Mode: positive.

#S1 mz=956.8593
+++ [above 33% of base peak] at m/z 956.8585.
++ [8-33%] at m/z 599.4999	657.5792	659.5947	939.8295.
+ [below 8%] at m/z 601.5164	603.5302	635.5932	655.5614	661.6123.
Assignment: Ion formula C61H114NO6+; adduct and structure open. Elutes at 11.0 min.
Peak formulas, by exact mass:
- 956.8585 = precursor
- 661.6123 = C43H81O4+
- 659.5947 = C43H79O4+
- 657.5792 = C43H77O4+
- 655.5614 = C43H75O4+
- 635.5932 = C41H79O4+
- 601.5164 = C39H69O4+
- 599.4999 = C39H67O4+

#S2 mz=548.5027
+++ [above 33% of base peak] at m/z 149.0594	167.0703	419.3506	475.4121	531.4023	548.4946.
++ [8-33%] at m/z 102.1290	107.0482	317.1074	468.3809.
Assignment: No annotation. Elutes at 11.4 min.

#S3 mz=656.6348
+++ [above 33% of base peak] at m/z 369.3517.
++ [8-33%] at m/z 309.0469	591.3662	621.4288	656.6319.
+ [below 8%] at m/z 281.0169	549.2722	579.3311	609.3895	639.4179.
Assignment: Fragments are those of a cholesteryl ester. Mass fits CE 17:0, C44H78O2, as [M+NH4]+. Elutes at 11.4 min.
Peak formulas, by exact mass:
- 656.6319 = precursor
- 369.3517 = C27H45+

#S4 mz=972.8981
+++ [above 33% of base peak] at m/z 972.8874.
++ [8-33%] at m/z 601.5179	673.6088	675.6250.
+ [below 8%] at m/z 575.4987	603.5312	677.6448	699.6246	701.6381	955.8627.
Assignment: Level 3: TG 59:3 | C62H114O6 | [M+NH4]+. Only the total of carbons and double bonds is known. Elutes at 11.3 min.
Peak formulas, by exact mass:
- 972.8874 = precursor
- 955.8627 = C62H115O6+ (loss of NH3)
- 699.6246 = C46H83O4+
- 677.6448 = C44H85O4+
- 675.6250 = C44H83O4+
- 673.6088 = C44H81O4+
- 603.5312 = C39H71O4+
- 601.5179 = C39H69O4+

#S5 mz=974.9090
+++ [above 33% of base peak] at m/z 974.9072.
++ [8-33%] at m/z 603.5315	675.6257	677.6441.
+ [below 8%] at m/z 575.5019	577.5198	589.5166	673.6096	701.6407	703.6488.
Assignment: Level 3: TG 59:2 | C62H116O6 | [M+NH4]+. Elutes at 11.4 min.
Peak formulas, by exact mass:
- 974.9072 = precursor
- 701.6407 = C46H85O4+
- 677.6441 = C44H85O4+
- 675.6257 = C44H83O4+
- 673.6096 = C44H81O4+
- 603.5315 = C39H71O4+
- 589.5166 = C38H69O4+
- 577.5198 = C37H69O4+
- 575.5019 = C37H67O4+

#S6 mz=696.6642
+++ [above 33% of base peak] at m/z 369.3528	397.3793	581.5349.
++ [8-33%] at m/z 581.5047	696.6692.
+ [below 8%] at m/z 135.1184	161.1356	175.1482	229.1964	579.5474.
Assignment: CE 20:1, C47H82O2, [M+NH4]+; cholesteryl ester by its class-specific fragments. Elutes at 11.3 min.
Peak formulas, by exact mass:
- 696.6692 = precursor
- 579.5474 = C41H71O+
- 369.3528 = C27H45+
- 229.1964 = C17H25+
- 175.1482 = C13H19+

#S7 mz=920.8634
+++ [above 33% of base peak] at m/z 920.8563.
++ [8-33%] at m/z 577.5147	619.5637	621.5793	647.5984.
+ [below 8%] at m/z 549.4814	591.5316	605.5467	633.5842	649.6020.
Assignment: The ion is best explained as C58H114NO6+. Elutes at 11.2 min.
Peak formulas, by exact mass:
- 920.8563 = precursor
- 647.5984 = C42H79O4+
- 633.5842 = C41H77O4+
- 621.5793 = C40H77O4+
- 619.5637 = C40H75O4+
- 605.5467 = C39H73O4+
- 591.5316 = C38H71O4+

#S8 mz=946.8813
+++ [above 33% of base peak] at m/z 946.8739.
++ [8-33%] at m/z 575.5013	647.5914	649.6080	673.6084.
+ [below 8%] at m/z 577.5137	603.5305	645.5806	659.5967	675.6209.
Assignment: Lipid: TG 57:2 (C60H112O6, [M+NH4]+). Elutes at 11.2 min.
Peak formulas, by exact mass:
- 946.8739 = precursor
- 675.6209 = C43H81NO4+•
- 673.6084 = C44H81O4+
- 659.5967 = C43H79O4+
- 645.5806 = C42H77O4+
- 603.5305 = C39H71O4+
- 575.5013 = C37H67O4+

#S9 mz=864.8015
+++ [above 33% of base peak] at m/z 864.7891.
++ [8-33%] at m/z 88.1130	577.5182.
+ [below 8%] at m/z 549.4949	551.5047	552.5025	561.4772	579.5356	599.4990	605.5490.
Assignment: Ion formula C54H106NO6+; adduct and structure open. Elutes at 10.1 min.
Peak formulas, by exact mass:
- 605.5490 = C39H73O4+
- 579.5356 = C37H71O4+
- 577.5182 = C37H69O4+
- 552.5025 = C34H66NO4+
- 551.5047 = C35H67O4+

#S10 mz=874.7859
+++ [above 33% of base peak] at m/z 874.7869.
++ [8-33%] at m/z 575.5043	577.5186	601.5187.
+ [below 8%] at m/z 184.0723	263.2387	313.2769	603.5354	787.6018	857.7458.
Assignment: Level 3: TG 52:3 | C55H100O6 | [M+NH4]+. Elutes at 11.1 min.
Peak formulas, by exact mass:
- 874.7869 = precursor
- 603.5354 = C39H71O4+
- 601.5187 = C39H69O4+
- 577.5186 = C37H69O4+
- 575.5043 = C37H67O4+

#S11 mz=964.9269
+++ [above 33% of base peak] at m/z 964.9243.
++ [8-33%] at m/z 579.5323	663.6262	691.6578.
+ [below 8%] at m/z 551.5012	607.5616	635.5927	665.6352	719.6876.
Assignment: [M+NH4]+ of TG 58:0, C61H118O6 (rule-based lipid annotation). Elutes at 11.8 min.
Peak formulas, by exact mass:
- 964.9243 = precursor
- 719.6876 = C47H91O4+
- 691.6578 = C45H87O4+
- 663.6262 = C43H83O4+
- 635.5927 = C41H79O4+
- 607.5616 = C39H75O4+
- 579.5323 = C37H71O4+
- 551.5012 = C35H67O4+

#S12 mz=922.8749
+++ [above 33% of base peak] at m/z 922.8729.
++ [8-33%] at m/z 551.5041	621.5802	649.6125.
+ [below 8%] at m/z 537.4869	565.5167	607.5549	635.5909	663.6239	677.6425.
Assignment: triacylglycerol; TG 55:0; C58H112O6; [M+NH4]+. Elutes at 11.4 min.
Peak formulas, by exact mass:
- 922.8729 = precursor
- 677.6425 = C44H85O4+
- 663.6239 = C43H83O4+
- 649.6125 = C42H81O4+
- 621.5802 = C40H77O4+
- 565.5167 = C36H69O4+
- 551.5041 = C35H67O4+
- 537.4869 = C34H65O4+

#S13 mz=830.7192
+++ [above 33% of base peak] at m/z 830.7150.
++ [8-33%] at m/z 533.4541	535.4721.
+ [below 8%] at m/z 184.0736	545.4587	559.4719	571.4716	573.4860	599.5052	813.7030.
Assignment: Level 3: TG 49:4 | C52H92O6 | [M+NH4]+. Elutes at 9.8 min.
Peak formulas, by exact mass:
- 830.7150 = precursor
- 599.5052 = C39H67O4+
- 573.4860 = C37H65O4+
- 571.4716 = C37H63O4+
- 559.4719 = C36H63O4+
- 545.4587 = C35H61O4+
- 535.4721 = C34H63O4+
- 533.4541 = C34H61O4+

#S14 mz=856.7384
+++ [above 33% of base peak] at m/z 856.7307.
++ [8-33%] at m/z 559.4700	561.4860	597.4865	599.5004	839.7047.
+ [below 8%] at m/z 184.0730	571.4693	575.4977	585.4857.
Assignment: The ion is best explained as C54H98NO6+. Elutes at 9.9 min.
Peak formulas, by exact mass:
- 856.7307 = precursor
- 599.5004 = C39H67O4+
- 597.4865 = C39H65O4+
- 585.4857 = C38H65O4+
- 571.4693 = C37H63O4+
- 561.4860 = C36H65O4+
- 559.4700 = C36H63O4+
- 184.0730 = C9H12O4+•

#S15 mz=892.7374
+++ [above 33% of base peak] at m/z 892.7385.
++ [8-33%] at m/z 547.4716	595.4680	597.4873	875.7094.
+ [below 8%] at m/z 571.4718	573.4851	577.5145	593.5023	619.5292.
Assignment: Ion formula C57H98NO6+; adduct and structure open. Likely class: Glycerolipids. Elutes at 9.8 min.
Peak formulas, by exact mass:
- 892.7385 = precursor
- 875.7094 = C57H95O6+ (loss of NH3)
- 619.5292 = C39H71O5+
- 597.4873 = C39H65O4+
- 595.4680 = C39H63O4+
- 593.5023 = C36H67NO5+•
- 573.4851 = C37H65O4+
- 571.4718 = C37H63O4+
- 547.4716 = C35H63O4+

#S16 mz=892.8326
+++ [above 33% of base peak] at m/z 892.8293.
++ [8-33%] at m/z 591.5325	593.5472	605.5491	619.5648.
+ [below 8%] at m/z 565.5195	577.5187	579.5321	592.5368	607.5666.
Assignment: Lipid: TG 53:1 (C56H106O6, [M+NH4]+). Elutes at 10.9 min.
Peak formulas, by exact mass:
- 892.8293 = precursor
- 619.5648 = C40H75O4+
- 607.5666 = C39H75O4+
- 605.5491 = C39H73O4+
- 593.5472 = C38H73O4+
- 591.5325 = C38H71O4+
- 579.5321 = C37H71O4+
- 577.5187 = C37H69O4+

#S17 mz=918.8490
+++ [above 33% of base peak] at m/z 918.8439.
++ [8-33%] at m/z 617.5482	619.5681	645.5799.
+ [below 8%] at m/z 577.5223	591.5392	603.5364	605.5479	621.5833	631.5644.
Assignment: Lipid: TG 55:2 (C58H108O6, [M+NH4]+). Sum composition; the individual chains are not resolved. Elutes at 11.1 min.
Peak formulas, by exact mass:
- 918.8439 = precursor
- 645.5799 = C42H77O4+
- 631.5644 = C41H75O4+
- 621.5833 = C40H77O4+
- 619.5681 = C40H75O4+
- 617.5482 = C40H73O4+
- 605.5479 = C39H73O4+
- 603.5364 = C39H71O4+
- 577.5223 = C37H69O4+

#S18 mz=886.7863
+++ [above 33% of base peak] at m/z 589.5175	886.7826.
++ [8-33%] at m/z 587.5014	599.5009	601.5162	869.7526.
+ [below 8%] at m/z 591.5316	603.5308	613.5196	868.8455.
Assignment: Ion formula C56H104NO6+; adduct and structure open. Elutes at 10.4 min.
Peak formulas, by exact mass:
- 886.7826 = precursor
- 613.5196 = C40H69O4+
- 603.5308 = C39H71O4+
- 601.5162 = C39H69O4+
- 599.5009 = C39H67O4+
- 591.5316 = C38H71O4+
- 589.5175 = C38H69O4+
- 587.5014 = C38H67O4+

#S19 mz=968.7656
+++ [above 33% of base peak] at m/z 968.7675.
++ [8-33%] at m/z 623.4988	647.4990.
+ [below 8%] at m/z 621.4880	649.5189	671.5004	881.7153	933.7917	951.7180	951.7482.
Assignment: [M+NH4]+ of TG 60:12, C63H98O6 (rule-based lipid annotation). Elutes at 9.8 min.
Peak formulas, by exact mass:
- 968.7675 = precursor
- 951.7482 = C63H99O6+ (loss of NH3)
- 671.5004 = C45H67O4+
- 649.5189 = C43H69O4+
- 647.4990 = C43H67O4+
- 621.4880 = C41H65O4+

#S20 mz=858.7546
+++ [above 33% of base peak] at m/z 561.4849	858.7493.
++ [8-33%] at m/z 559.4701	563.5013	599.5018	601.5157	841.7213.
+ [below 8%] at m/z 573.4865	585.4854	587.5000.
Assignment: Ion formula C54H100NO6+; adduct and structure open. Elutes at 10.1 min.
Peak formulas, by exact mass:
- 858.7493 = precursor
- 601.5157 = C39H69O4+
- 599.5018 = C39H67O4+
- 587.5000 = C38H67O4+
- 585.4854 = C38H65O4+
- 573.4865 = C37H65O4+
- 563.5013 = C36H67O4+
- 561.4849 = C36H65O4+
- 559.4701 = C36H63O4+

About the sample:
Method: positive mode
Run type: pooled QC
Title: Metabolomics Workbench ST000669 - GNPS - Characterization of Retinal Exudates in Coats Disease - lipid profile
Tags: Metabolomics Workbench, ST000669, MS analysis
MassIVE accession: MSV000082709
